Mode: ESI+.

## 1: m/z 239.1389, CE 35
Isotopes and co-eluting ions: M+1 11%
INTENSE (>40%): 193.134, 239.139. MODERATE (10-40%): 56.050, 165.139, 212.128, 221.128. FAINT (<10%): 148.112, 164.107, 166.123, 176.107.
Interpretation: Composition C12H19N2O3+; not identified further. Class: Carboxylic acids and derivatives. Estimated probability 0.98. RT = 9.4 min.
Peaks:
239.139 C12H19N2O3+ precursor
221.128 C12H17N2O2+
212.128 C11H18NO3+
193.134 C11H17N2O+
176.107 C11H14NO+
166.123 C10H16NO+
165.139 C10H17N2+
164.107 C10H14NO+
148.112 C10H14N+
56.050 C3H6N+
Structure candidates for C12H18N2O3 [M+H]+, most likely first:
4% O=C(O)C1C2CNCC(C2)C2CCCC(=O)N21
4% 2-amino-6-(2-formyl-5-methylpyrrol-1-yl)hexanoic acid, Cc1ccc(C=O)n1CCCCC(N)C(=O)O (in silico)
3% O=C(O)C1CC2(CN1)CC1(CCCC1)NC2=O
89% other

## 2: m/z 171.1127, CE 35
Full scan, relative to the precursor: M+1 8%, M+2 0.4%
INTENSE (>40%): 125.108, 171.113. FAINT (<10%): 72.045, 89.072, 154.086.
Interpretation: Likely formula C8H14N2O2 ([M+H]+, ion C8H15N2O2+). Class: Carboxylic acids and derivatives. Estimated probability 0.85. RT = 9.4 min.
Peaks:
171.113 C8H15N2O2+ precursor
154.086 C8H12NO2+
125.108 C7H13N2+
89.072 C3H9N2O+
72.045 C3H6NO+

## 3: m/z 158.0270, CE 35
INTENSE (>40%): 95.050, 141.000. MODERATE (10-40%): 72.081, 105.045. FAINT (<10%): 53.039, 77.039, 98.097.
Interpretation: Composition C6H8NO2S+; not identified further. Class: Benzene and substituted derivatives. Estimated probability 1.00. RT = 9.4 min.
Peaks:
141.000 C6H5O2S+
95.050 C6H7O+
77.039 C6H5+
53.039 C4H5+

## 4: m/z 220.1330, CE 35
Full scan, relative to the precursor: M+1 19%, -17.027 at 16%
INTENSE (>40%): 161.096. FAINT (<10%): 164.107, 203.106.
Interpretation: Composition C13H18NO2+; not identified further. Estimated probability 0.98. RT = 9.5 min.
Peaks:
203.106 C13H15O2+
164.107 C10H14NO+
161.096 C11H13O+

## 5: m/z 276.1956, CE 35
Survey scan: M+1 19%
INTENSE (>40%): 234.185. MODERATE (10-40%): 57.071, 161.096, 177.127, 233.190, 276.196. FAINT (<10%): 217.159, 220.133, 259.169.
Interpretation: Composition C17H26NO2+; not identified further. Estimated probability 0.93. RT = 9.5 min.
Peaks:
276.196 C17H26NO2+ precursor
259.169 C17H23O2+
234.185 C15H24NO+
233.190 C16H25O+
220.133 C13H18NO2+
217.159 C15H21O+
177.127 C12H17O+
161.096 C11H13O+
57.071 C4H9+
Structure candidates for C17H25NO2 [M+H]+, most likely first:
10% CC(C)(C)c1cc(C2CC(=O)N2)cc(C(C)(C)C)c1O (in silico)
3% 3-(3,5-ditert-butyl-2-hydroxyphenyl)prop-2-enamide, CC(C)(C)c1cc(C=CC(N)=O)c(O)c(C(C)(C)C)c1
87% other

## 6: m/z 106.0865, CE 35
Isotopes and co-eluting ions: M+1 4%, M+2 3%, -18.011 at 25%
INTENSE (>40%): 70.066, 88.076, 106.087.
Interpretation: C4H11NO2, seen as [M+H]+; assigned to Diethanolamine, OCCNCCO. Estimated probability 0.95. RT = 9.5 min.
Peaks:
106.087 C4H12NO2+ precursor
88.076 C4H10NO+
70.066 C4H8N+
Structure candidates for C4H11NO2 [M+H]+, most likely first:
95% Diethanolamine, OCCNCCO
5% other

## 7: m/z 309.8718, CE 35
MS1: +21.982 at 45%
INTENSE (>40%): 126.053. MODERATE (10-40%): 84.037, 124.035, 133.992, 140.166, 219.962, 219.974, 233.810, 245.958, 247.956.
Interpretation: No annotation. RT = 9.6 min

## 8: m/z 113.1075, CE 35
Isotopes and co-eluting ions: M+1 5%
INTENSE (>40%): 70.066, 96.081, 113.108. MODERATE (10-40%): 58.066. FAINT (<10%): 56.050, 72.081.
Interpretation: Likely formula C6H12N2 ([M+H]+, ion C6H13N2+). Estimated probability 0.96. RT = 9.6 min.
Peaks:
113.108 C6H13N2+ precursor
96.081 C6H10N+
72.081 C4H10N+
70.066 C4H8N+
58.066 C3H8N+
56.050 C3H6N+

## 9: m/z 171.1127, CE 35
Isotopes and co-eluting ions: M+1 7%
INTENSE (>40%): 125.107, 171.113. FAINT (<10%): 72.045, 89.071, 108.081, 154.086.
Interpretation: Likely formula C8H14N2O2 ([M+H]+, ion C8H15N2O2+). Class: Carboxylic acids and derivatives. Estimated probability 0.85. RT = 9.6 min.
Peaks:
171.113 C8H15N2O2+ precursor
154.086 C8H12NO2+
125.107 C7H13N2+
108.081 C7H10N+
89.071 C3H9N2O+
72.045 C3H6NO+

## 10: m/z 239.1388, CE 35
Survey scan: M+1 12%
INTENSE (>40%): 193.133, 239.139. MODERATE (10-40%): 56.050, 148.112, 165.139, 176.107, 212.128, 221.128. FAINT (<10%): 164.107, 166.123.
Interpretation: Composition C12H19N2O3+; not identified further. Class: Carboxylic acids and derivatives. Estimated probability 0.98. RT = 9.6 min.
Peaks:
239.139 C12H19N2O3+ precursor
221.128 C12H17N2O2+
212.128 C11H18NO3+
193.133 C11H17N2O+
176.107 C11H14NO+
166.123 C10H16NO+
165.139 C10H17N2+
164.107 C10H14NO+
148.112 C10H14N+
56.050 C3H6N+

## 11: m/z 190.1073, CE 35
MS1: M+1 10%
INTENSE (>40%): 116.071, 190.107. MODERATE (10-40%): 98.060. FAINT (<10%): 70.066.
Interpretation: Composition C8H16NO4+; not identified further. Class: Carboxylic acids and derivatives. Estimated probability 1.00. RT = 9.6 min.
Peaks:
190.107 C8H16NO4+ precursor
116.071 C5H10NO2+
98.060 C5H8NO+
70.066 C4H8N+

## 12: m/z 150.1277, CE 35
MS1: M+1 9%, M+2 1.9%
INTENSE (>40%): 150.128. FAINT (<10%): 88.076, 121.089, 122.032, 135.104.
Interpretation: Composition C10H16N+; not identified further. Estimated probability 0.99. RT = 9.7 min.
Peaks:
150.128 C10H16N+ precursor
135.104 C9H13N+•
121.089 C8H11N+•

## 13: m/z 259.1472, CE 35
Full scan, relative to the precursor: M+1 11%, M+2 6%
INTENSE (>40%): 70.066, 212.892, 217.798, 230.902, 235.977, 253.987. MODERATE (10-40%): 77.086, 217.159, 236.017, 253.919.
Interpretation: Unassigned. RT = 9.7 min

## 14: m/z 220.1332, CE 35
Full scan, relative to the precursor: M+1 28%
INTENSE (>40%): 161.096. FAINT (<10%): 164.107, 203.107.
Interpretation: Composition C13H18NO2+; not identified further. Estimated probability 0.98. RT = 9.7 min.
Peaks:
203.107 C13H15O2+
164.107 C10H14NO+
161.096 C11H13O+

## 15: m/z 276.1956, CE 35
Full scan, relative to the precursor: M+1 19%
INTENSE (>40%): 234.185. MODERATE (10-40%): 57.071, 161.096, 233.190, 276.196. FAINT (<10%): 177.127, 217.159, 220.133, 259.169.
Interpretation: Composition C17H26NO2+; not identified further. Estimated probability 0.93. RT = 9.7 min.
Peaks:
276.196 C17H26NO2+ precursor
259.169 C17H23O2+
234.185 C15H24NO+
233.190 C16H25O+
220.133 C13H18NO2+
217.159 C15H21O+
177.127 C12H17O+
161.096 C11H13O+
57.071 C4H9+
Structure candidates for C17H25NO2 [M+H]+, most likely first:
10% CC(C)(C)c1cc(C2CC(=O)N2)cc(C(C)(C)C)c1O (in silico)
3% 3-(3,5-ditert-butyl-2-hydroxyphenyl)prop-2-enamide, CC(C)(C)c1cc(C=CC(N)=O)c(O)c(C(C)(C)C)c1
87% other

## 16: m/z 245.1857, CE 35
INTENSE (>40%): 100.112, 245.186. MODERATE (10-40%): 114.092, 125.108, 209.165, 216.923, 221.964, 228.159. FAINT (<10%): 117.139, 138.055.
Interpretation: Likely formula C12H24N2O3 ([M+H]+, ion C12H25N2O3+). Estimated probability 0.91. RT = 9.7 min.
Peaks:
245.186 C12H25N2O3+ precursor
228.159 C12H22NO3+
209.165 C12H21N2O+
125.108 C7H13N2+
117.139 C6H17N2+
114.092 C6H12NO+
100.112 C6H14N+
Structure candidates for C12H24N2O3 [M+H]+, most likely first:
48% N-(6-aminohexanoyl)-6-aminohexanoic acid, NCCCCCC(=O)NCCCCCC(=O)O
9% 2-(6-aminohexanoylamino)-4-methylpentanoic acid, CC(C)CC(NC(=O)CCCCCN)C(=O)O
43% other

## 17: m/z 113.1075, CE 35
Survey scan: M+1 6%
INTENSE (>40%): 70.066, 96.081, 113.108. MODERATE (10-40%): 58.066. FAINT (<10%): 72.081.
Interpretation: Likely formula C6H12N2 ([M+H]+, ion C6H13N2+). Estimated probability 0.96. RT = 9.8 min.
Peaks:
113.108 C6H13N2+ precursor
96.081 C6H10N+
72.081 C4H10N+
70.066 C4H8N+
58.066 C3H8N+

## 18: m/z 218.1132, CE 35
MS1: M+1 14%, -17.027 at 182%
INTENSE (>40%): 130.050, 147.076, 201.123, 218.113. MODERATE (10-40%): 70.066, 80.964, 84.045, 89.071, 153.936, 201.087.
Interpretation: Likely formula C8H15N3O4 ([M+H]+, ion C8H16N3O4+). Class: Carboxylic acids and derivatives. Estimated probability 0.97. RT = 9.8 min.
Peaks:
218.113 C8H16N3O4+ precursor
201.087 C8H13N2O4+
147.076 C5H11N2O3+
130.050 C5H8NO3+
89.071 C3H9N2O+
84.045 C4H6NO+
70.066 C4H8N+
Structure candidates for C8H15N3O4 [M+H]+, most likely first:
13% Alanyl-l-glutamine, CC(N)C(=O)NC(CCC(N)=O)C(=O)O
4% 5-amino-2-(3-aminopropanoylamino)-5-oxopentanoic acid, NCCC(=O)NC(CCC(N)=O)C(=O)O (in silico)
83% other

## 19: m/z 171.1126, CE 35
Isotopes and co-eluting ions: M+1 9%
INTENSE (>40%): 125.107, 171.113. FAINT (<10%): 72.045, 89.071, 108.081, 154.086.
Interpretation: Likely formula C8H14N2O2 ([M+H]+, ion C8H15N2O2+). Class: Carboxylic acids and derivatives. Estimated probability 0.85. RT = 9.8 min.
Peaks:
171.113 C8H15N2O2+ precursor
154.086 C8H12NO2+
125.107 C7H13N2+
108.081 C7H10N+
89.071 C3H9N2O+
72.045 C3H6NO+

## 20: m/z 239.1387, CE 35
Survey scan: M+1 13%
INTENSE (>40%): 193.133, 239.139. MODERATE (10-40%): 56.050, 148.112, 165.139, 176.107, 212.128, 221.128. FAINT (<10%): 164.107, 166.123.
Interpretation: Composition C12H19N2O3+; not identified further. Estimated probability 0.98. RT = 9.8 min.
Peaks:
239.139 C12H19N2O3+ precursor
221.128 C12H17N2O2+
212.128 C11H18NO3+
193.133 C11H17N2O+
176.107 C11H14NO+
166.123 C10H16NO+
165.139 C10H17N2+
164.107 C10H14NO+
148.112 C10H14N+
56.050 C3H6N+
Structure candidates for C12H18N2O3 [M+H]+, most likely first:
4% O=C(O)C1C2CNCC(C2)C2CCCC(=O)N21
4% 2-amino-6-(2-formyl-5-methylpyrrol-1-yl)hexanoic acid, Cc1ccc(C=O)n1CCCCC(N)C(=O)O (in silico)
3% O=C(O)C1CC2(CN1)CC1(CCCC1)NC2=O
89% other

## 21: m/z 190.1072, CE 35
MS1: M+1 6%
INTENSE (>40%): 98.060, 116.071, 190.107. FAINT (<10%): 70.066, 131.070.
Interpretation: Composition C8H16NO4+; not identified further. Class: Carboxylic acids and derivatives. Estimated probability 1.00. RT = 9.8 min.
Peaks:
190.107 C8H16NO4+ precursor
131.070 C6H11O3+
116.071 C5H10NO2+
98.060 C5H8NO+
70.066 C4H8N+

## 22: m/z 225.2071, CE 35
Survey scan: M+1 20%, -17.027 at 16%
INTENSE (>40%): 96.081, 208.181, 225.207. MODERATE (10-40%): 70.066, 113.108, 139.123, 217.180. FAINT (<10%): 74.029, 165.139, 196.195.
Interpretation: Likely formula C12H24N4 ([M+H]+, ion C12H25N4+). Estimated probability 0.91. RT = 9.8 min.
Peaks:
225.207 C12H25N4+ precursor
208.181 C12H22N3+
165.139 C10H17N2+
139.123 C8H15N2+
113.108 C6H13N2+
96.081 C6H10N+
70.066 C4H8N+
Structure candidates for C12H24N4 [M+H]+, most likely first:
14% CC1CC2NC(C)NC3NC(C)CC(N1)C23
10% 5,12-dimethyl-1,4,8,11-tetrazacyclotetradeca-4,11-diene, CC1=NCCNCCC(C)=NCCNCC1
4% CC1CC2NC(C)CC3NC(C)CC(N1)N32
72% other

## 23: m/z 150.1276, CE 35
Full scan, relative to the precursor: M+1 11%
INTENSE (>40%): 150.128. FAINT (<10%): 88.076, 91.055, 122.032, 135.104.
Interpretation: Composition C10H16N+; not identified further. Estimated probability 0.97. RT = 9.9 min.
Peaks:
150.128 C10H16N+ precursor
135.104 C9H13N+•
91.055 C7H7+

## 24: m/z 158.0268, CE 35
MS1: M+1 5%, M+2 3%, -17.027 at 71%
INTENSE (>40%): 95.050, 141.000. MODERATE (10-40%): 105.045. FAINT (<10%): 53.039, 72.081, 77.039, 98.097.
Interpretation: Composition C6H8NO2S+; not identified further. Estimated probability 1.00. RT = 9.9 min.
Peaks:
141.000 C6H5O2S+
95.050 C6H7O+
77.039 C6H5+
53.039 C4H5+

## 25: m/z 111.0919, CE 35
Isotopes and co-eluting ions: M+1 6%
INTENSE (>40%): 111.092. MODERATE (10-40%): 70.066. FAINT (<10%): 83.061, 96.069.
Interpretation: Composition C6H11N2+; not identified further. Estimated probability 0.99. RT = 9.9 min.
Peaks:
111.092 C6H11N2+ precursor
83.061 C4H7N2+
70.066 C4H8N+

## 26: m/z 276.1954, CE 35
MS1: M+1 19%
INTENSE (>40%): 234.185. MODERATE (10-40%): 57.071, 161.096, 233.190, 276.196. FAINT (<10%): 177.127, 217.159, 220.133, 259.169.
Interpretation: Composition C17H26NO2+; not identified further. Estimated probability 0.93. RT = 9.9 min.
Peaks:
276.196 C17H26NO2+ precursor
259.169 C17H23O2+
234.185 C15H24NO+
233.190 C16H25O+
220.133 C13H18NO2+
217.159 C15H21O+
177.127 C12H17O+
161.096 C11H13O+
57.071 C4H9+
Structure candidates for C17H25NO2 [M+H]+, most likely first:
10% CC(C)(C)c1cc(C2CC(=O)N2)cc(C(C)(C)C)c1O (in silico)
3% 3-(3,5-ditert-butyl-2-hydroxyphenyl)prop-2-enamide, CC(C)(C)c1cc(C=CC(N)=O)c(O)c(C(C)(C)C)c1
87% other

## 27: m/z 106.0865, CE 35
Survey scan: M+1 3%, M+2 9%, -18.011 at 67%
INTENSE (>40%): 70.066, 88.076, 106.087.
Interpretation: C4H11NO2, seen as [M+H]+; assigned to Diethanolamine, OCCNCCO. Class: Organonitrogen compounds. Estimated probability 0.95. RT = 9.9 min.
Peaks:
106.087 C4H12NO2+ precursor
88.076 C4H10NO+
70.066 C4H8N+
Structure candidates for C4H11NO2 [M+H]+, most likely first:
95% Diethanolamine, OCCNCCO
5% other

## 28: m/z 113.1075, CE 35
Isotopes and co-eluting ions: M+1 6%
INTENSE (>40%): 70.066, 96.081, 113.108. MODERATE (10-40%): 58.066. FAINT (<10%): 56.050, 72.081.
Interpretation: Likely formula C6H12N2 ([M+H]+, ion C6H13N2+). Estimated probability 0.96. RT = 10.0 min.
Peaks:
113.108 C6H13N2+ precursor
96.081 C6H10N+
72.081 C4H10N+
70.066 C4H8N+
58.066 C3H8N+
56.050 C3H6N+

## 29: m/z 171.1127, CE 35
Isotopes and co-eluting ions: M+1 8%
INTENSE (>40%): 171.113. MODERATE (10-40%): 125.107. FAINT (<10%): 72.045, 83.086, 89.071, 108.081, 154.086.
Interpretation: Likely formula C8H14N2O2 ([M+H]+, ion C8H15N2O2+). Estimated probability 0.85. RT = 10.0 min.
Peaks:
171.113 C8H15N2O2+ precursor
154.086 C8H12NO2+
125.107 C7H13N2+
108.081 C7H10N+
89.071 C3H9N2O+
83.086 C6H11+
72.045 C3H6NO+

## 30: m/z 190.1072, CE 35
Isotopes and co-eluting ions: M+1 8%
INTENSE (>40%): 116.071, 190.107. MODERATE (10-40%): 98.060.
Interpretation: Composition C8H16NO4+; not identified further. Class: Carboxylic acids and derivatives. Estimated probability 1.00. RT = 10.0 min.
Peaks:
190.107 C8H16NO4+ precursor
116.071 C5H10NO2+
98.060 C5H8NO+

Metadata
Acquired on: Q Exactive
Treatment: 13C7,15N-labelled homarine
Latitude and longitude as deposited: 48.15 N, 123.01 W
Setting: Puget Sound seawater, 8 m depth, summer
Dose: 90 nM
Time: 6 hours
Material: marine particulate matter on filter
Method: HILIC positive mode DDA
Title: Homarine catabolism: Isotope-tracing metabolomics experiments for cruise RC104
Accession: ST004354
